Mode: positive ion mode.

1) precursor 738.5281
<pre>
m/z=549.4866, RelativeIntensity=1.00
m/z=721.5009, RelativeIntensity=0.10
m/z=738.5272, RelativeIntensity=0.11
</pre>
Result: Ion C38H77NO10P+, likely [M+NH4]+ of C38H73O10P; structure open. Likely class: Glycerophospholipids. Observed at 5.2 min.
Peak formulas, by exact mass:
549.4866 C35H65O4+
721.5009 C38H74O10P+ (NH3 lost)
738.5272 C38H77NO10P+ (precursor)

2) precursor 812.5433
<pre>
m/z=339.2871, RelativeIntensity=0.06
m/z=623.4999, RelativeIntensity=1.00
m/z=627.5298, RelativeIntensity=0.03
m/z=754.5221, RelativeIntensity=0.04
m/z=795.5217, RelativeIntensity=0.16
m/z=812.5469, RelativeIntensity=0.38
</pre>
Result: Level 3: PG 38:6 | C44H75O10P | [M+NH4]+. Only the total of carbons and double bonds is known. Observed at 5.1 min.
Peak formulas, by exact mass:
339.2871 C21H39O3+
812.5469 C44H79NO10P+ (precursor)

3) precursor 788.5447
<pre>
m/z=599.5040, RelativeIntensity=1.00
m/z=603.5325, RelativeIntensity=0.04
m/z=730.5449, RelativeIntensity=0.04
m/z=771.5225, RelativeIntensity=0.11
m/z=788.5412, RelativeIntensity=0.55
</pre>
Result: phosphatidylglycerol (or its isomer BMP); PG 36:4; C42H75O10P; [M+NH4]+. Sum composition; the individual chains are not resolved. Observed at 5.1 min.
Peak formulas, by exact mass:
599.5040 C39H67O4+
603.5325 C39H71O4+
788.5412 C42H79NO10P+ (precursor)

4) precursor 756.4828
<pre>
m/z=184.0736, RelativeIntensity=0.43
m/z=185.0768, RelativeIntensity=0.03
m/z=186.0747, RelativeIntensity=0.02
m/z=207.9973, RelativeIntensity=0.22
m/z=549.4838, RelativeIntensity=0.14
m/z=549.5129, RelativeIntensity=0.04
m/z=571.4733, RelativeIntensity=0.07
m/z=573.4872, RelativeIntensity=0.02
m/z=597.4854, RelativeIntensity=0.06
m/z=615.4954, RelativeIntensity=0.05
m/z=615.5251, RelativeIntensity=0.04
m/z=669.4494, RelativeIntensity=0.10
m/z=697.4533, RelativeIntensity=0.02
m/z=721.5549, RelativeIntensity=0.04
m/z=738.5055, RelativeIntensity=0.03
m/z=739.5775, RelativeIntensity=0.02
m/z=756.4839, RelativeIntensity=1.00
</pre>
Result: Composition C38H72NNaO10P+; not identified further. Observed at 5.1 min.
Peak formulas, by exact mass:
186.0747 C8H12NO4+
207.9973 C3H8NNaO6P+
571.4733 C37H63O4+
615.4954 C37H68NaO5+
756.4839 C38H72NNaO10P+ (precursor)

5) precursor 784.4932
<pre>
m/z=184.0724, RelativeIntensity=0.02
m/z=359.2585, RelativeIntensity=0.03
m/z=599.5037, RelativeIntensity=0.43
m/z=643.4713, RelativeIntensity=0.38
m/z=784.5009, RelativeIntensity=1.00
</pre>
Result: The ion is best explained as C45H71NO8P+. Observed at 5.2 min.
Peak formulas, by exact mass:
184.0724 C5H15NO4P+
359.2585 C23H35O3+
599.5037 C39H67O4+
643.4713 C43H63O4+

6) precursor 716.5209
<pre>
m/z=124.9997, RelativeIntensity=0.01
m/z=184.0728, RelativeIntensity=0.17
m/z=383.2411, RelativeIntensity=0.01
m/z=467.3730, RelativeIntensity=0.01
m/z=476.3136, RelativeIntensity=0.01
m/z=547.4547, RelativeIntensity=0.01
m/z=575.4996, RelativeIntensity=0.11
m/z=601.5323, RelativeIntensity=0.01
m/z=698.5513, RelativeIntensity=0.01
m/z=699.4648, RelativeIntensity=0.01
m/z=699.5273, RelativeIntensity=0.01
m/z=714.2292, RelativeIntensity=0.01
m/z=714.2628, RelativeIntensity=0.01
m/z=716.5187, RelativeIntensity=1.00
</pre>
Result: Composition C39H75NO8P+; not identified further. Observed at 5.3 min.
Peak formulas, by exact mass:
184.0728 C5H15NO4P+
467.3730 C28H51O5+
575.4996 C37H67O4+
716.5187 C39H75NO8P+ (precursor)

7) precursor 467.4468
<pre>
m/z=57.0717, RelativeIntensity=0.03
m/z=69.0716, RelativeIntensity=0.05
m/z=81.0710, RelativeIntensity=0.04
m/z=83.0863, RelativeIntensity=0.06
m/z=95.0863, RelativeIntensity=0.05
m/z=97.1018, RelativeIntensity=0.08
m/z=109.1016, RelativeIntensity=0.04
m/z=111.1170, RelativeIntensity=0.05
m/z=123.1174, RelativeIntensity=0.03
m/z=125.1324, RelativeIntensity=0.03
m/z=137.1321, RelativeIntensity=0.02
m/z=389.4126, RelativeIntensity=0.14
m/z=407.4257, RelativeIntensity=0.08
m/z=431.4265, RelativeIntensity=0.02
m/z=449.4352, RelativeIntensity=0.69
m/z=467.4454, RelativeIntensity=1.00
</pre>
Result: Composition C30H59O3+; not identified further. Observed at 5.3 min.
Peak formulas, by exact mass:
83.0863 C6H11+
95.0863 C7H11+
97.1018 C7H13+
109.1016 C8H13+
111.1170 C8H15+
123.1174 C9H15+
125.1324 C9H17+
389.4126 C28H53+ (C2H6O3 lost)
407.4257 C28H55O+ (C2H4O2 lost)
449.4352 C30H57O2+ (H2O lost)
467.4454 C30H59O3+ (precursor)

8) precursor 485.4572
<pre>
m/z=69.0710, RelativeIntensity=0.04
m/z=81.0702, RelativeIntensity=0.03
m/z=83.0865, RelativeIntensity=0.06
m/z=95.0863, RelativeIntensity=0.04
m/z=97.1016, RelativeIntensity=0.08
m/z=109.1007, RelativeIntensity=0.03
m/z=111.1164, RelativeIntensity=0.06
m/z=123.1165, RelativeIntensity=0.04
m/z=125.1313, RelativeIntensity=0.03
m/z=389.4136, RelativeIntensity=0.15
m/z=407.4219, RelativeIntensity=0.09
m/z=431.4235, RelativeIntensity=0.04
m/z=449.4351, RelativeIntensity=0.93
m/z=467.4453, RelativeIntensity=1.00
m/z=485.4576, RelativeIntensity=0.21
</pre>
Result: Composition C30H61O4+; not identified further. Likely class: Fatty Acyls. Observed at 5.3 min.
Peak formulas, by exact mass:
95.0863 C7H11+
97.1016 C7H13+
111.1164 C8H15+
389.4136 C28H53+ (C2H8O4 lost)
407.4219 C28H55O+ (C2H6O3 lost)
449.4351 C30H57O2+ (2 H2O lost)
467.4453 C30H59O3+ (H2O lost)
485.4576 C30H61O4+ (precursor)

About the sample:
Organism: Aedes albopictus
Material: eggs
Method: QTOF positive mode
Treatment: short day photoperiod (8h light:16h dark), diapause
Time: 11 days post-oviposition
Data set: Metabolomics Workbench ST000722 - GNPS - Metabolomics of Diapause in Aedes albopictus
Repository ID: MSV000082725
